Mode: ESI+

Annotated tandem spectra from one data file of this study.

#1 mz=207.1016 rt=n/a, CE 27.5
67.055 132 C5H7+
69.034 70 C4H5O+
79.055 238 C6H7+
81.070 69 C6H9+
91.055 214 C7H7+
93.070 89 C7H9+
95.050 105 C6H7O+
105.070 354 C8H9+
107.050 155 C7H7O+
109.102 256 C8H13+
119.086 244 C9H11+
128.062 156 C10H8+•
129.070 110 C10H9+
133.101 268 C10H13+
137.096 325 C9H13O+
143.085 269 C11H11+
146.073 80
147.081 375 C10H11O+
161.096 999 C11H13O+
165.091 127 C10H13O2+
189.091 97 C12H13O2+
207.101 170 C12H15O3+ (precursor)
ID: Ion formula C12H15O3+; adduct and structure open. (p = 1.00)

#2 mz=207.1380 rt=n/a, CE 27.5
67.055 45 C5H7+
81.071 145 C6H9+
85.029 999 C4H5O2+
91.055 121 C7H7+
93.070 43 C7H9+
105.070 71 C8H9+
107.086 61 C8H11+
109.102 172 C8H13+
119.050 64 C8H7O+
119.086 67 C9H11+
121.101 94 C9H13+
123.117 615 C9H15+
125.060 128 C7H9O2+
145.101 44 C11H13+
147.044 59
147.080 46 C10H11O+
147.117 84 C11H15+
149.096 151 C10H13O+
151.075 45 C9H11O2+
175.039 56
189.127 72 C13H17O+
207.138 326 C13H19O2+ (precursor)
ID: Ion formula C13H19O2+; adduct and structure open. (p = 0.99)

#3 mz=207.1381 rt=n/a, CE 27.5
67.055 624 C5H7+
69.034 655 C4H5O+
69.071 298 C5H9+
79.055 293 C6H7+
81.071 250 C6H9+
91.055 335 C7H7+
93.070 295 C7H9+
95.050 408 C6H7O+
95.086 221 C7H11+
105.070 502 C8H9+
107.086 308 C8H11+
109.065 281 C7H9O+
119.086 449 C9H11+
121.101 286 C9H13+
123.044 535 C7H7O2+
133.101 597 C10H13+
137.060 308 C8H9O2+
147.117 304 C11H15+
161.133 283 C12H17+
163.112 262 C11H15O+
189.128 328 C13H17O+
207.138 999 C13H19O2+ (precursor)
ID: Ion formula C13H19O2+; adduct and structure open. (p = 1.00)

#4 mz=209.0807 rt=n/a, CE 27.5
53.040 111 C4H5+
65.039 196 C5H5+
75.045 165 C3H7O2+
78.047 154 C6H6+•
79.055 160 C6H7+
85.029 113 C4H5O2+
91.055 649 C7H7+
93.034 448 C6H5O+
93.071 210 C7H9+
95.050 235 C6H7O+
97.065 166 C6H9O+
103.055 192 C8H7+
106.042 999 C7H6O+•
121.065 858 C8H9O+
125.060 286 C7H9O2+
134.036 144 C8H6O2+•
137.060 141 C8H9O2+
149.060 963 C9H9O2+
153.091 183 C9H13O2+
177.055 301 C10H9O3+
181.086 230 C10H13O3+
209.080 174 C11H13O4+ (precursor)
ID: Ion formula C11H13O4+; adduct and structure open. (p = 1.00)

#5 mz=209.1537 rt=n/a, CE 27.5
55.055 479 C4H7+
67.055 430 C5H7+
69.071 608 C5H9+
79.055 606 C6H7+
81.071 982 C6H9+
91.055 579 C7H7+
93.070 999 C7H9+
95.050 623 C6H7O+
95.086 915 C7H11+
105.070 621 C8H9+
107.086 880 C8H11+
109.065 389 C7H9O+
109.101 420 C8H13+
121.065 860 C8H9O+
121.101 440 C9H13+
125.060 990 C7H9O2+
131.086 507 C10H11+
133.101 629 C10H13+
135.081 574 C9H11O+
173.133 539 C13H17+
191.143 480 C13H19O+
209.153 986 C13H21O2+ (precursor)
ID: Ion formula C13H21O2+; adduct and structure open. (p = 1.00)

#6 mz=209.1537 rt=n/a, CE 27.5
69.071 255 C5H9+
81.071 115 C6H9+
93.071 158 C7H9+
95.086 110 C7H11+
97.065 116 C6H9O+
99.045 174 C5H7O2+
105.070 105 C8H9+
107.086 247 C8H11+
111.081 117 C7H11O+
113.060 315 C6H9O2+
121.102 122 C9H13+
123.081 86 C8H11O+
127.076 131 C7H11O2+
133.101 113 C10H13+
135.081 145 C9H11O+
141.091 114 C8H13O2+
147.117 105 C11H15+
149.132 117 C11H17+
153.091 122 C9H13O2+
173.133 189 C13H17+
191.143 221 C13H19O+
209.154 999 C13H21O2+ (precursor)
ID: Ion formula C13H21O2+; adduct and structure open. (p = 1.00)

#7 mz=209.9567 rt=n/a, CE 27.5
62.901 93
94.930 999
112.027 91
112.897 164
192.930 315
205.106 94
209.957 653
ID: No annotation.

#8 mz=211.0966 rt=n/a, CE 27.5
79.055 154 C6H7+
91.055 529 C7H7+
95.086 134 C7H11+
105.070 397 C8H9+
107.049 120 C7H7O+
107.086 252 C8H11+
109.065 129 C7H9O+
117.070 178 C9H9+
119.049 182
119.086 999 C9H11+
121.065 138 C8H9O+
123.081 410 C8H11O+
133.065 174 C9H9O+
135.080 733 C9H11O+
137.096 129 C9H13O+
147.081 490 C10H11O+
151.075 210 C9H11O2+
163.075 387 C10H11O2+
165.091 661 C10H13O2+
175.075 241 C11H11O2+
193.086 228 C11H13O3+
211.096 495 C11H15O4+ (precursor)
ID: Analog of 7,8-dihydroxy-3,5,7-trimethyl-8,8a-dihydro-1H-isochromen-6(7H)-one (CC1=CC2=C(C)C(=O)C(C)(O)C(O)C2CO1); mass difference -14.0157, -CH2. Formula C11H14O4, [M+H]+. The scaffold is a hypothesis.

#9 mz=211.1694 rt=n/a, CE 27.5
55.055 217 C4H7+
67.055 271 C5H7+
69.071 185 C5H9+
81.071 392 C6H9+
93.071 215 C7H9+
95.086 448 C7H11+
105.070 153 C8H9+
107.086 290 C8H11+
109.065 158 C7H9O+
109.102 999 C8H13+
111.081 428 C7H11O+
119.086 356
121.101 274 C9H13+
123.081 395 C8H11O+
123.117 155 C9H15+
133.101 306 C10H13+
135.117 452 C10H15+
137.096 788 C9H13O+
138.104 155
175.148 409 C13H19+
193.159 233 C13H21O+
211.169 207 C13H23O2+ (precursor)
ID: Ion formula C13H23O2+; adduct and structure open. (p = 1.00)

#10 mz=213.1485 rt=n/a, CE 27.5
55.055 267 C4H7+
57.034 108 C3H5O+
67.055 721 C5H7+
69.071 254 C5H9+
79.055 475 C6H7+
81.071 999 C6H9+
83.086 244 C6H11+
88.076 150
91.055 258 C7H7+
93.070 642 C7H9+
95.086 268 C7H11+
97.065 113 C6H9O+
107.086 331 C8H11+
117.070 107 C9H9+
121.102 193 C9H13+
131.086 86 C10H11+
133.101 129 C10H13+
135.117 130 C10H15+
149.133 327 C11H17+
157.101 94
159.117 207 C12H15+
171.117 78
ID: Ion formula C12H21O3+; adduct and structure open. (p = 1.00).
Chance of each structure for C12H22O4 [M+H-H2O]+: 0.13 Dodecanedioic acid, O=C(O)CCCCCCCCCCC(=O)O; 0.87 something else

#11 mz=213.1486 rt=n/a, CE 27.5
55.019 169 C3H3O+
55.055 852 C4H7+
67.055 329 C5H7+
69.034 76 C4H5O+
69.071 152 C5H9+
71.050 722 C4H7O+
79.055 225 C6H7+
81.071 348 C6H9+
83.086 493 C6H11+
87.045 123 C4H7O2+
91.055 86 C7H7+
93.071 228 C7H9+
95.086 114 C7H11+
97.065 999 C6H9O+
97.102 698 C7H13+
107.086 209 C8H11+
109.102 165 C8H13+
125.096 393 C8H13O+
135.081 83 C9H11O+
177.127 84 C12H17O+
195.138 404 C12H19O2+
213.148 938 C12H21O3+ (precursor)
ID: Ion formula C12H21O3+; adduct and structure open. (p = 1.00)

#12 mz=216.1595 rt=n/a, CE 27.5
86.097 999 C5H12N+
128.107 496 C7H14NO+
170.118 460 C9H16NO2+
174.149 65 C9H20NO2+
ID: Level 2: Ethyl 3-(N-butylacetamido)propionate | C11H21NO3 | [M+H]+ | CCCCN(CCC(=O)OCC)C(C)=O Isomers are not excluded.
